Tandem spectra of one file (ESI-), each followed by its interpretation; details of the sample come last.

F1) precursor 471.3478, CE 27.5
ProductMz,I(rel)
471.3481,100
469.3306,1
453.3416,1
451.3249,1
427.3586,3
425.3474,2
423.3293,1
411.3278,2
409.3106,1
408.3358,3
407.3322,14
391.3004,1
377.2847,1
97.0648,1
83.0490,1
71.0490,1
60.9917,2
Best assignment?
The ion is C30H47O4-. Class: Prenol lipids.
Peaks:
  391.3004 C28H39O-
  407.3322 C29H43O-
  409.3106 C28H41O2-
  411.3278 C28H43O2-
  427.3586 C29H47O2-
  471.3481 C30H47O4- (precursor)

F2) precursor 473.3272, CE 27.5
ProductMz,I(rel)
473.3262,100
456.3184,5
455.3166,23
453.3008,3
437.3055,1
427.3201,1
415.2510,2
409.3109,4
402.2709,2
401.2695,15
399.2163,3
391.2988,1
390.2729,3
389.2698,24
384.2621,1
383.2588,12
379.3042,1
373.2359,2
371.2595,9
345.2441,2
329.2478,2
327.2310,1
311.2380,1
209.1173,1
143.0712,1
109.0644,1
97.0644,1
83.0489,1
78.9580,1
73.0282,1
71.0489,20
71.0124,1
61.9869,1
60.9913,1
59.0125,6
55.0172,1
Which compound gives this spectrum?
The ion is C29H45O5-.
Peaks:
  143.0712 C7H11O3-
  329.2478 C22H33O2-
  345.2441 C22H33O3-
  371.2595 C24H35O3-
  383.2588 C25H35O3-
  389.2698 C24H37O4-
  401.2695 C25H37O4-
  409.3109 C28H41O2-
  437.3055 C29H41O3-
  455.3166 C29H43O4-
  473.3262 C29H45O5- (precursor)

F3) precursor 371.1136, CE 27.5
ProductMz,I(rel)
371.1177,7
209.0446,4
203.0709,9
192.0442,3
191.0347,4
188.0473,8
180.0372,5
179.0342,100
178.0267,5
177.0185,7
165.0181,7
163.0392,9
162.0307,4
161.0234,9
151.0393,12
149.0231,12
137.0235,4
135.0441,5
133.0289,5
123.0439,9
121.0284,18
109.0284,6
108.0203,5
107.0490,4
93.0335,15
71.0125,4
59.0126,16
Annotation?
Ion C20H19O7-, likely [M-H]- of C20H20O7; structure open.
Peaks:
  133.0289 C8H5O2-
  137.0235 C7H5O3-
  151.0393 C8H7O3-
  163.0392 C9H7O3-
  177.0185 C9H5O4-
  179.0342 C9H7O4-
  191.0347 C10H7O4-
  203.0709 C12H11O3-
  371.1177 C20H19O7- (precursor)

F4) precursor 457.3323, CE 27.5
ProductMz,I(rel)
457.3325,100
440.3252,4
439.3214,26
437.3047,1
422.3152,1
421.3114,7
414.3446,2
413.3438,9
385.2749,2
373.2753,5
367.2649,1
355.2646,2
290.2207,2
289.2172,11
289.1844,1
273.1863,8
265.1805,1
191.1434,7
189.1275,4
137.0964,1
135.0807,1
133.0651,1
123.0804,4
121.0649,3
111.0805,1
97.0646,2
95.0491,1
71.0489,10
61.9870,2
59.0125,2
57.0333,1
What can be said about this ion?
Ion C29H45O4-, likely [M-H]- of C29H46O4; structure open.
Peaks:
  135.0807 C9H11O-
  137.0964 C9H13O-
  191.1434 C13H19O-
  273.1863 C18H25O2-
  289.2172 C19H29O2-
  355.2646 C24H35O2-
  367.2649 C25H35O2-
  373.2753 C24H37O3-
  385.2749 C25H37O3-
  413.3438 C28H45O2-
  421.3114 C29H41O2-
  439.3214 C29H43O3-
  457.3325 C29H45O4- (precursor)

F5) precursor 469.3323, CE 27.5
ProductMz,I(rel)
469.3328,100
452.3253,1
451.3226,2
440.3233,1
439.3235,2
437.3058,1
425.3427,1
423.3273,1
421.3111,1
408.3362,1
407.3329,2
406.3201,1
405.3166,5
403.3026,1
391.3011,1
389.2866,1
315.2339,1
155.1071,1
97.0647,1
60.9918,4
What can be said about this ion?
The ion is C30H45O4-. Class: Prenol lipids.
Peaks:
  155.1071 C9H15O2-
  315.2339 C21H31O2-
  391.3011 C28H39O-
  405.3166 C29H41O-
  407.3329 C29H43O-
  421.3111 C29H41O2-
  423.3273 C29H43O2-
  425.3427 C29H45O2-
  437.3058 C29H41O3-
  439.3235 C29H43O3-
  451.3226 C30H43O3-
  469.3328 C30H45O4- (precursor)

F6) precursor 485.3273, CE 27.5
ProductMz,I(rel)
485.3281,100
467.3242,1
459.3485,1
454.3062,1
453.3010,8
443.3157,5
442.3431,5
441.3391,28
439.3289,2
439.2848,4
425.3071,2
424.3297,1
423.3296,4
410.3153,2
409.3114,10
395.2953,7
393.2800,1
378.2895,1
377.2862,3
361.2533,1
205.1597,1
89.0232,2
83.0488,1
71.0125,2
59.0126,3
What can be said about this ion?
The ion is C30H45O5-.
Peaks:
  377.2862 C27H37O-
  395.2953 C27H39O2-
  409.3114 C28H41O2-
  425.3071 C28H41O3-
  439.2848 C28H39O4-
  441.3391 C29H45O3-
  443.3157 C28H43O4-
  453.3010 C29H41O4-
  485.3281 C30H45O5- (precursor)

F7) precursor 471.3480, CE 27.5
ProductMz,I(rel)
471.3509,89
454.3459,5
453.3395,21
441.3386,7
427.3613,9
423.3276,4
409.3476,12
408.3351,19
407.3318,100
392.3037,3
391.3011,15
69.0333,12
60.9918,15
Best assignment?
The ion is C30H47O4-.
Peaks:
  391.3011 C28H39O-
  407.3318 C29H43O-
  409.3476 C29H45O-
  441.3386 C29H45O3-
  471.3509 C30H47O4- (precursor)

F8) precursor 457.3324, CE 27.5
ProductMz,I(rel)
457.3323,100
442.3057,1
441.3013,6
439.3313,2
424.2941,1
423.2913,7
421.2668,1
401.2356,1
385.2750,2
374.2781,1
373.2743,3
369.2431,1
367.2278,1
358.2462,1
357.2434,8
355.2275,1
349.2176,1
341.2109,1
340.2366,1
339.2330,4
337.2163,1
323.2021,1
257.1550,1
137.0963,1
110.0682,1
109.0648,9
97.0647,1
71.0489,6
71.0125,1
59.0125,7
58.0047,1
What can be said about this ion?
Unassigned.

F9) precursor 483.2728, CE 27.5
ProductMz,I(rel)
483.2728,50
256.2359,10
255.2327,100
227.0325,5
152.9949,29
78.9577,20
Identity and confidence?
Fragments are those of a lysophosphatidylglycerol. Mass fits LPG 16:0, C22H45O9P, as [M-H]-. Branching and the place of the chain on the backbone are not determined.
Peaks:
  227.0325 C6H12O7P-
  255.2327 C16H31O2-
  483.2728 C22H44O9P- (precursor)

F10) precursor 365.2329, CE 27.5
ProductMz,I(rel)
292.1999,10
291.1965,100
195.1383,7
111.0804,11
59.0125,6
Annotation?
The ion is C21H33O5-. Class: Fatty Acyls.
Peaks:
  195.1383 C12H19O2-
  291.1965 C18H27O3-

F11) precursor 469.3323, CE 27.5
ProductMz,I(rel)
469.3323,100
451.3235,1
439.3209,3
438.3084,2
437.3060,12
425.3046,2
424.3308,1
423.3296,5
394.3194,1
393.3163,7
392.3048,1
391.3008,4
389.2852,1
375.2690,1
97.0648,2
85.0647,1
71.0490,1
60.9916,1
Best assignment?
The ion is C30H45O4-.
Peaks:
  375.2690 C27H35O-
  389.2852 C28H37O-
  391.3008 C28H39O-
  393.3163 C28H41O-
  437.3060 C29H41O3-
  439.3209 C29H43O3-
  451.3235 C30H43O3-
  469.3323 C30H45O4- (precursor)

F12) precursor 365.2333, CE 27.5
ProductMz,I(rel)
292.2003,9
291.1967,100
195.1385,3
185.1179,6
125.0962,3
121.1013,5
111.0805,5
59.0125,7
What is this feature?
The ion is C21H33O5-. Class: Fatty Acyls.
Peaks:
  185.1179 C10H17O3-
  291.1967 C18H27O3-

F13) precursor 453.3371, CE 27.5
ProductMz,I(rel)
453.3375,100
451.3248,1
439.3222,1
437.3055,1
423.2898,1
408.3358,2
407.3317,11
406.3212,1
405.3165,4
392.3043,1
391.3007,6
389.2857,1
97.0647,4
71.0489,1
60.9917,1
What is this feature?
The ion is C30H45O3-. Class: Prenol lipids.
Peaks:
  389.2857 C28H37O-
  391.3007 C28H39O-
  405.3165 C29H41O-
  407.3317 C29H43O-
  423.2898 C28H39O3-
  437.3055 C29H41O3-
  439.3222 C29H43O3-
  453.3375 C30H45O3- (precursor)

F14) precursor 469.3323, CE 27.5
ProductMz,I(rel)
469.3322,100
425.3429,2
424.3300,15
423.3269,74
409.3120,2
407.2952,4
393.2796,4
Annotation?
The ion is C30H45O4-. Class: Prenol lipids.
Peaks:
  393.2796 C27H37O2-
  407.2952 C28H39O2-
  423.3269 C29H43O2-
  469.3322 C30H45O4- (precursor)

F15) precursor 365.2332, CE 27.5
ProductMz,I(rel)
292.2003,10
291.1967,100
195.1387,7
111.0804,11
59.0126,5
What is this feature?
The ion is C21H33O5-. Class: Fatty Acyls.
Peaks:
  195.1387 C12H19O2-
  291.1967 C18H27O3-

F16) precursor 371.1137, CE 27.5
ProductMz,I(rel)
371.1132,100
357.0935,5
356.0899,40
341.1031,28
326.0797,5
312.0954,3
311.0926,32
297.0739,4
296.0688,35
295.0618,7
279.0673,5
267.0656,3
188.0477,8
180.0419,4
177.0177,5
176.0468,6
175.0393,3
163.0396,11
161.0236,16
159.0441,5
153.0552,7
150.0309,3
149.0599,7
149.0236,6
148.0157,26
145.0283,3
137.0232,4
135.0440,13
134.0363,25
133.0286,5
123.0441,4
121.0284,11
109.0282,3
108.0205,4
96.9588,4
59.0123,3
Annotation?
The ion is C20H19O7-.
Peaks:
  133.0286 C8H5O2-
  149.0236 C8H5O3-
  149.0599 C9H9O2-
  153.0552 C8H9O3-
  161.0236 C9H5O3-
  163.0396 C9H7O3-
  175.0393 C10H7O3-
  188.0477 C11H8O3-•
  267.0656 C16H11O4-
  279.0673 C17H11O4-
  295.0618 C17H11O5-
  296.0688 C17H12O5-•
  311.0926 C18H15O5-
  326.0797 C18H14O6-•
  341.1031 C19H17O6-
  356.0899 C19H16O7-•
  371.1132 C20H19O7- (precursor)

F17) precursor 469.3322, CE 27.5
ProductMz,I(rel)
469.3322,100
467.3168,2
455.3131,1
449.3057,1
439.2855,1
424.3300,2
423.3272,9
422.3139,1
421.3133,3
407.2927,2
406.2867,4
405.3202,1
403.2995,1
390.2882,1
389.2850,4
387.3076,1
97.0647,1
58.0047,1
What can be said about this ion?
The ion is C30H45O4-. Class: Prenol lipids.
Peaks:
  389.2850 C28H37O-
  406.2867 C28H38O2-•
  423.3272 C29H43O2-
  439.2855 C28H39O4-
  469.3322 C30H45O4- (precursor)

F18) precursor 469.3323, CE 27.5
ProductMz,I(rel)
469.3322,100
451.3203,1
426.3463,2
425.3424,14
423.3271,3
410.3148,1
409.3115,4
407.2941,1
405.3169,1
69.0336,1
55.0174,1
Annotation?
The ion is C30H45O4-. Class: Prenol lipids.
Peaks:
  405.3169 C29H41O-
  409.3115 C28H41O2-
  423.3271 C29H43O2-
  425.3424 C29H45O2-
  469.3322 C30H45O4- (precursor)

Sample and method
Organism listed for the study: Catalpa ovata
Mass spectrometer: Q Exactive
Dataset: Reference metabolome of Catalpa ovata, several tissues, redundant spectra removed
